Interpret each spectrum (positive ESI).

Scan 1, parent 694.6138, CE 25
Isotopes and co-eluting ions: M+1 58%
81.070 27 C6H9+
95.086 25 C7H11+
109.102 35 C8H13+
121.101 15 C9H13+
123.117 29 C9H15+
135.080 41 C9H11O+
135.117 26 C10H15+
137.133 26 C10H17+
149.133 22 C11H17+
151.076 25 C9H11O2+
153.091 100 C9H13O2+
163.148 22
165.092 17 C10H13O2+
191.107 33 C12H15O2+
191.179 49 C14H23+
205.123 50 C13H17O2+
205.196 20 C15H25+
219.138 40
265.252 34
457.367 27
495.263 16
579.534 25
Interpretation: Ion C46H80NO3+, likely [M+NH4]+ of C46H76O3; structure open. Likely class: Prenol lipids. RT = 15.6 min.
Candidates for C46H76O3 [M+NH4]+, with the chance of each: CCCCCCCCCCCCCCCCCC(=O)Oc1cc2c(c(C)c1C)OC(C)(CCC=C(C)CCC=C(C)CCC=C(C)C)CC2 (in silico), p=0.11; something else, p=0.89

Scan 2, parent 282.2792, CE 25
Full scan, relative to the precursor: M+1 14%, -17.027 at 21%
83.086 18 C6H11+
97.102 34 C7H13+
265.252 28
282.280 100 C18H36NO+ (precursor)
Interpretation: The ion is C18H36NO+. RT = 15.2 min

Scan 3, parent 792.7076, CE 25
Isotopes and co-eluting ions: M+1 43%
83.086 26 C6H11+
95.086 28 C7H11+
160.003 24
237.222 23 C16H29O+
495.442 25 C31H59O4+
521.456 100
547.473 36
Interpretation: Level 3: TG 46:2 | C49H90O6 | [M+NH4]+. RT = 15.6 min

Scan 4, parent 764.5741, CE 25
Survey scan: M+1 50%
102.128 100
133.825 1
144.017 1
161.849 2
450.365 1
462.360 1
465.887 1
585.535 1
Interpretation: Unknown. RT = 15.5 min

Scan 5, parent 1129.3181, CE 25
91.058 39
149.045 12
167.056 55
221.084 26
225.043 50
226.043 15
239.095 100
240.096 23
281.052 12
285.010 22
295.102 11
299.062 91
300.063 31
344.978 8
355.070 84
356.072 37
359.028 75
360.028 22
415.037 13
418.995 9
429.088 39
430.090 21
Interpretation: Unknown. RT = 15.2 min

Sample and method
Species: Homo sapiens
MS platform: Thermo Q Exactive Orbitrap
Sample metadata: blank injection
Method: positive ion mode
Material: renal cancer cells
Extract: methanol-chloroform lipid extraction
Medium: DMEM with 10% fetal bovine serum
Genotype: control shRNA (shNC)
Strain: RCC4
Title: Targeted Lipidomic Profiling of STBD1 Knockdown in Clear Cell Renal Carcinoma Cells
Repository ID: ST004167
